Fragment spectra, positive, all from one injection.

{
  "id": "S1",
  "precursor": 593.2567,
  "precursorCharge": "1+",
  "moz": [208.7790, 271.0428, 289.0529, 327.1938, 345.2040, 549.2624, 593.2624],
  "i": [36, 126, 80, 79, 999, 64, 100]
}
Assigned ions: 345.2040 C21H29O4+, 327.1938 C21H27O3+, 289.0529 C9H14NaO9+. Ion C28H42NaO12+, likely [M+Na]+ of C28H42O12; structure open. Estimated probability 0.98. Observed at 690 s.

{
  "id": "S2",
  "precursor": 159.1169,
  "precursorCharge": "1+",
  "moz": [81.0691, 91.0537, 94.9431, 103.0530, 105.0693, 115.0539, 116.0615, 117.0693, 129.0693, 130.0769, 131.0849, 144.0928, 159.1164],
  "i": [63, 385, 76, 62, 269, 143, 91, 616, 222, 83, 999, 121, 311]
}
Fragments: 131.0849 C10H11+, 129.0693 C10H9+, 117.0693 C9H9+, 115.0539 C9H7+, 105.0693 C8H9+, 91.0537 C7H7+. The ion is C12H15+. Estimated probability 0.99. Observed at 693 s.

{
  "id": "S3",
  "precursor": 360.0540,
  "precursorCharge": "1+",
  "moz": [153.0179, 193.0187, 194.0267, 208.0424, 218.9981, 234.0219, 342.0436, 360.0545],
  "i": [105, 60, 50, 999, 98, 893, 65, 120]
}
Main product ions: 234.0219 C11H8NO3S+, 208.0424 C10H10NO2S+, 194.0267 C9H8NO2S+, 153.0179 C7H5O4+. Ion C17H14NO6S+, likely [M+H]+ of C17H13NO6S; structure open. Estimated probability 0.97. Observed at 694 s.

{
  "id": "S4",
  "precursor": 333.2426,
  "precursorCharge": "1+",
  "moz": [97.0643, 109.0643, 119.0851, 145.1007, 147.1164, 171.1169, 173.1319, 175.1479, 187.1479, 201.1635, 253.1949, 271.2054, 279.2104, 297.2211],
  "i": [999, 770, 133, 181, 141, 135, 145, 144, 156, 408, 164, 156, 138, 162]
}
Assigned ions: 109.0643 C7H9O+, 97.0643 C6H9O+. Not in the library, but it fragments like testosterone acetate (CC(=O)OC1CCC2C3CCC4=CC(=O)CCC4(C)C3CCC12C) offset by +2.0157 = +H2. That gives C21H32O3 ([M+H]+). Most simply two more hydrogens (a reduced form), position undetermined. The formula is firmer than the structure. Observed at 695 s.

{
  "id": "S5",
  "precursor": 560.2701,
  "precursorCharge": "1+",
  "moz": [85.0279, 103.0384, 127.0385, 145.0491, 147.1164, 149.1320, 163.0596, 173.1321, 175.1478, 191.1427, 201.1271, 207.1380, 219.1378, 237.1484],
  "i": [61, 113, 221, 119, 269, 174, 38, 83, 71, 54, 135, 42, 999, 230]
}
Fragment formulas: 237.1484 C14H21O3+, 219.1378 C14H19O2+, 201.1271 C14H17O+, 149.1320 C11H17+, 147.1164 C11H15+, 127.0385 C6H7O3+. Ion C26H42NO12+, likely [M+NH4]+ of C26H38O12; structure open. Estimated probability 0.87. Observed at 696 s.

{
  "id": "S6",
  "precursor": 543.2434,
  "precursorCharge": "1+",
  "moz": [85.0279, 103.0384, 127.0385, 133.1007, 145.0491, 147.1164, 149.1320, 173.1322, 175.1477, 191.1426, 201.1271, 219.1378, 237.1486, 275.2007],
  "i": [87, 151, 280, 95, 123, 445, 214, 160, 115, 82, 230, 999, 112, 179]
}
Assigned ions: 219.1378 C14H19O2+, 147.1164 C11H15+. The ion is C26H39O12+. Estimated probability 0.97. Observed at 696 s.

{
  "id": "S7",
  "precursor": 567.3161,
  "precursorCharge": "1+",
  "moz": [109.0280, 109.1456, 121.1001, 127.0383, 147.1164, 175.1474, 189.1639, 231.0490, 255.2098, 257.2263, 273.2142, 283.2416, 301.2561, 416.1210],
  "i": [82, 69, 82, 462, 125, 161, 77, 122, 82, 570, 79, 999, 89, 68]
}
Peaks explained: 283.2416 C21H31+, 257.2263 C19H29+, 231.0490 C9H11O7+, 175.1474 C13H19+, 147.1164 C11H15+, 127.0383 C6H7O3+. The ion is C30H47O10+. Class: Steroids and steroid derivatives. Estimated probability 0.99. Observed at 703 s.

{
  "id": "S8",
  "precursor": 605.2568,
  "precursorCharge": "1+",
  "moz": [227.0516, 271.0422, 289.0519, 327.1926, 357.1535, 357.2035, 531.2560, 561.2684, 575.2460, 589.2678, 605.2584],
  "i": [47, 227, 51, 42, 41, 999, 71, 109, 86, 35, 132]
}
Assigned ions: 575.2460 C28H40NaO11+, 357.2035 C20H30NaO4+, 327.1926 C19H28NaO3+, 289.0519 C9H14NaO9+, 271.0422 C9H12NaO8+, 227.0516 C8H12NaO6+. Ion C29H42NaO12+, likely [M+Na]+ of C29H42O12; structure open. Class: Prenol lipids. Estimated probability 0.98. Observed at 705 s.

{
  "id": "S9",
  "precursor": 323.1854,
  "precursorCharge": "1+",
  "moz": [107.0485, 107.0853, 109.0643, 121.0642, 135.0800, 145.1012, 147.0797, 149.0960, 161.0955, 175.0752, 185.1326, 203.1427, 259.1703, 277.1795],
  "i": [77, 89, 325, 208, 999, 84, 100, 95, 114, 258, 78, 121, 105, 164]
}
Peaks explained: 175.0752 C11H11O2+, 135.0800 C9H11O+, 109.0643 C7H9O+. Ion C18H27O5+, likely [M+H]+ of C18H26O5; structure open. Estimated probability 0.82. Observed at 730 s.

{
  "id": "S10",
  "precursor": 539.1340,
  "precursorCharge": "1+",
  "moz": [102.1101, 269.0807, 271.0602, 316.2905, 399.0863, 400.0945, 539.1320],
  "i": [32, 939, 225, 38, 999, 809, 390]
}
Unknown. Observed at 731 s.

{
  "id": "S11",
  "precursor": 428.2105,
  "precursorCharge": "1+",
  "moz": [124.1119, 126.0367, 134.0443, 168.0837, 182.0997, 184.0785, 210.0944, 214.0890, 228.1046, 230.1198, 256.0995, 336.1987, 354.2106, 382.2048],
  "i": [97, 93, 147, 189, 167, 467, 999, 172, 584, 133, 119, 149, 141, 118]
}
Peaks explained: 228.1046 C11H18NO2S+, 210.0944 C11H16NOS+, 184.0785 C9H14NOS+, 168.0837 C9H14NS+. Ion formula probably C21H34NO6S+. Estimated probability 0.74. Observed at 731 s.

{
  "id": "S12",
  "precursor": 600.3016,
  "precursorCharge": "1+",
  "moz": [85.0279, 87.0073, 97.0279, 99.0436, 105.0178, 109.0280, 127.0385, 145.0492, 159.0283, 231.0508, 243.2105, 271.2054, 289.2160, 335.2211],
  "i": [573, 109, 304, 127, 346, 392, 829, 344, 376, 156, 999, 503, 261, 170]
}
Peaks explained: 243.2105 C18H27+, 127.0385 C6H7O3+. Ion C29H46NO12+, likely [M+NH4]+ of C29H42O12; structure open. Estimated probability 0.98. Observed at 735 s.

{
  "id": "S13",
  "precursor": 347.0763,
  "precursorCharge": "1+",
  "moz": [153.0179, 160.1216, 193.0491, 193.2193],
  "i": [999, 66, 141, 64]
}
Fragment formulas: 193.0491 C10H9O4+, 153.0179 C7H5O4+. The ion is C17H15O8+. Estimated probability 0.91. Observed at 739 s.

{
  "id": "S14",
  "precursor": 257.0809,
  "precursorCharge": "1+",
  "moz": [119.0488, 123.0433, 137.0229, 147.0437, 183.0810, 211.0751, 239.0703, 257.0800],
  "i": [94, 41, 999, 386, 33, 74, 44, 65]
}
Diagnostic: 147.0437 coumaroyl acylium. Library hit: isoliquiritigenin; C15H12O4; [M+H]+; O=C(C=Cc1ccc(O)cc1)c1ccc(O)cc1O. Could also be Liquiritigenin (O=C1CC(c2ccc(O)cc2)Oc2cc(O)ccc21). Belongs to Phenylpropanoids and polyketides / Linear 1,3-diarylpropanoids. Observed at 747 s.

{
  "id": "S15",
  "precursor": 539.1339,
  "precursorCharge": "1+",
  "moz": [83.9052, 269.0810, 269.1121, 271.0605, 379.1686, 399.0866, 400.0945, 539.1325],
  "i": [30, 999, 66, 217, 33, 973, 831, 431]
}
No annotation. Observed at 749 s.

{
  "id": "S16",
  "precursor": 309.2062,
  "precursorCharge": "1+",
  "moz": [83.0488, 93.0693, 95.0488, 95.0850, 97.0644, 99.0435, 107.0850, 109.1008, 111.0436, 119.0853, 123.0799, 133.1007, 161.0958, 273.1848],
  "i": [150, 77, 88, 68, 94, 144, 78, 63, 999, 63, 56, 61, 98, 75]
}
Fragment formulas: 161.0958 C11H13O+, 111.0436 C6H7O2+, 99.0435 C5H7O2+, 83.0488 C5H7O+. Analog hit: FA 18:3;O2 | [M+H-H2O]+ | delta +15.9949 | +O. Ion formula C18H29O4+. The link is tentative. Observed at 749 s.

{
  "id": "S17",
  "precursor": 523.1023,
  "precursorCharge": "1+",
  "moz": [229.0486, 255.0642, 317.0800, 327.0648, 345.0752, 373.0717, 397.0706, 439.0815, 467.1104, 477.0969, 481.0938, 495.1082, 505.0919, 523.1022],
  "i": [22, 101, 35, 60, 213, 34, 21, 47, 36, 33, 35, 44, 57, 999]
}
Fragments: 345.0752 C21H13O5+, 327.0648 C21H11O4+, 255.0642 C15H11O4+. The ion is C30H19O9+. Estimated probability 0.90. Observed at 750 s.

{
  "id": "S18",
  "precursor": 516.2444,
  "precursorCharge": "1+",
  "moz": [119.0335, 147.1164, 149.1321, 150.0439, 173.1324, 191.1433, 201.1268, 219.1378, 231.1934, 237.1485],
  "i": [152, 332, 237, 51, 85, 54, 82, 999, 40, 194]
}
Assigned ions: 237.1485 C14H21O3+, 219.1378 C14H19O2+, 173.1324 C13H17+, 149.1321 C11H17+, 147.1164 C11H15+, 119.0335 C4H7O4+. Ion C24H38NO11+, likely [M+NH4]+ of C24H34O11; structure open. Estimated probability 0.91. Observed at 756 s.

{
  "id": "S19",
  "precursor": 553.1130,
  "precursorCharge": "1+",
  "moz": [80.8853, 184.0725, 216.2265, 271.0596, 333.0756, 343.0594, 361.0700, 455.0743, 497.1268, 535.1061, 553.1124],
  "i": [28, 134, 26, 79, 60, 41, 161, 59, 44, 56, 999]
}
Fragments: 361.0700 C21H13O6+, 271.0596 C15H11O5+. Level 4: C31H20O10 | [M+H]+. Observed at 761 s.

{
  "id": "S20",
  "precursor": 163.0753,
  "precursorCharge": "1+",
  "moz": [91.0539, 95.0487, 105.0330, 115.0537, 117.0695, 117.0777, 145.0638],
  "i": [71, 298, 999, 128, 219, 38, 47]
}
Assigned ions: 117.0695 C9H9+, 105.0330 C7H5O+, 95.0487 C6H7O+. The ion is C10H11O2+. Estimated probability 1.00. Observed at 762 s.

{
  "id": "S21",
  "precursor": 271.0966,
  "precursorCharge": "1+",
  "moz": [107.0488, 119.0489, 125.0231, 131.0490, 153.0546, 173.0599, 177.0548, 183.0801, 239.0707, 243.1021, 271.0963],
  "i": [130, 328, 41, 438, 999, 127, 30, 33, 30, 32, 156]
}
Fragment formulas: 153.0546 C8H9O3+, 131.0490 C9H7O+. Ion C16H15O4+, likely [M+H]+ of C16H14O4; structure open. Class: Isoflavonoids. Estimated probability 0.96. Observed at 764 s.

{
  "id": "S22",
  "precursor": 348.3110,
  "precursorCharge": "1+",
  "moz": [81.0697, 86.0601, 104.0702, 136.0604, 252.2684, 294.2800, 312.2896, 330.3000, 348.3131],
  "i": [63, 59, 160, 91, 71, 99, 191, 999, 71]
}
Peaks explained: 330.3000 C19H40NO3+, 312.2896 C19H38NO2+. Ion C19H42NO4+, likely [M+H]+ of C19H41NO4; structure open. Estimated probability 0.97. Observed at 765 s.

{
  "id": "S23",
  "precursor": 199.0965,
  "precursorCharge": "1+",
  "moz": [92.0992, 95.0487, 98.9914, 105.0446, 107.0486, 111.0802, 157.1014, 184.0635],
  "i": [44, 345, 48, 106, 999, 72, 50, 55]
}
Assigned ions: 107.0486 C7H7O+, 95.0487 C6H7O+. Ion C10H15O4+, likely [M+H]+ of C10H14O4; structure open. Estimated probability 0.97. Observed at 775 s.

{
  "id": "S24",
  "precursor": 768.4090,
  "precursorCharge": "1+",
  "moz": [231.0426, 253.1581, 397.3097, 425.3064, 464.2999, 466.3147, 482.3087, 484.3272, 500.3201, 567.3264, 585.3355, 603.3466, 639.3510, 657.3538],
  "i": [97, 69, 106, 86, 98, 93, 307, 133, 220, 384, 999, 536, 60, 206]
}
Unassigned. Observed at 788 s.

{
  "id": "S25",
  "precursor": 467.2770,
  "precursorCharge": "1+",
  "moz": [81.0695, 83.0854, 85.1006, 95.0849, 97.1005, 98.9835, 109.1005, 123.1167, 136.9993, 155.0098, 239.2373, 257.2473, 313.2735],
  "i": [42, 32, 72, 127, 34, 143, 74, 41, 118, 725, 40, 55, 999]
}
Assigned ions: 313.2735 C19H37O3+, 155.0098 C3H8O5P+, 98.9835 H4O4P+, 95.0849 C7H11+. The ion is C22H44O8P+. Class: Glycerophospholipids. Estimated probability 0.95. Observed at 800 s.

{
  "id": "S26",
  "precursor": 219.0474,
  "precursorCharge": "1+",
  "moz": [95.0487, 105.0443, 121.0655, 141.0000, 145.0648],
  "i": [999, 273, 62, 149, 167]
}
Best structure, with high confidence: Diphenylsulfone, O=S(=O)(c1ccccc1)c1ccccc1 (C12H10O2S, [M+H]+). Class: Benzene and substituted derivatives. Estimated probability 0.96. Observed at 812 s.
Possible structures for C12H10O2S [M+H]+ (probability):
- Diphenylsulfone, O=S(=O)(c1ccccc1)c1ccccc1: 0.96
- something else: 0.04

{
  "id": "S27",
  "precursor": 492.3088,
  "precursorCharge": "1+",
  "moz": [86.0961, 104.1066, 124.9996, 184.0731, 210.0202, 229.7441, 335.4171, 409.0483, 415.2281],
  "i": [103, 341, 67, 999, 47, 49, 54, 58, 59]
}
Fragments: 184.0731 C5H15NO4P+, 124.9996 C2H6O4P+, 104.1066 C5H14NO+, 86.0961 C5H12N+. lysophosphatidylcholine; LPC 16:2; C24H46NO7P; [M+H]+. Observed at 827 s.

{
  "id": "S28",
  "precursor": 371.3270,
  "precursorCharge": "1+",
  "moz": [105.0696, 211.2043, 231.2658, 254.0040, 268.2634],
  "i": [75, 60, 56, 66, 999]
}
Assigned ions: 268.2634 C17H34NO+, 211.2043 C14H27O+, 105.0696 C8H9+. The ion is C21H43N2O3+. Estimated probability 0.98. Observed at 840 s.

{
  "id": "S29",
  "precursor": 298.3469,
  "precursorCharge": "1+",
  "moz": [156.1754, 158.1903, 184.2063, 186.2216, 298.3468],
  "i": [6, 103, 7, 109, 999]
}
Fragment formulas: 186.2216 C12H28N+, 184.2063 C12H26N+, 158.1903 C10H24N+. The ion is C20H44N+. Class: Organonitrogen compounds. Estimated probability 1.00. Observed at 863 s.

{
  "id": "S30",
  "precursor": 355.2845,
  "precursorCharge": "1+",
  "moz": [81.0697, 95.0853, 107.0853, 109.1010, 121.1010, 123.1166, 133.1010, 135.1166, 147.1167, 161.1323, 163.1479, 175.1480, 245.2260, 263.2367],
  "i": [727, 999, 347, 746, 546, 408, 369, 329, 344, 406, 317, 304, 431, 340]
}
Fragment formulas: 109.1010 C8H13+, 95.0853 C7H11+, 81.0697 C6H9+. Ion C21H39O4+, likely [M+H]+ of C21H38O4; structure open. Class: Fatty Acyls. Estimated probability 0.93. Observed at 887 s.

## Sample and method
Organism: Sorghum bicolor
Instrument: Orbitrap Fusion
Material: root
Method: HSS T3 reversed-phase LC, positive ESI, Orbitrap Fusion
Strain: accession PI29
Dataset: Sorghum Root Metabolomics
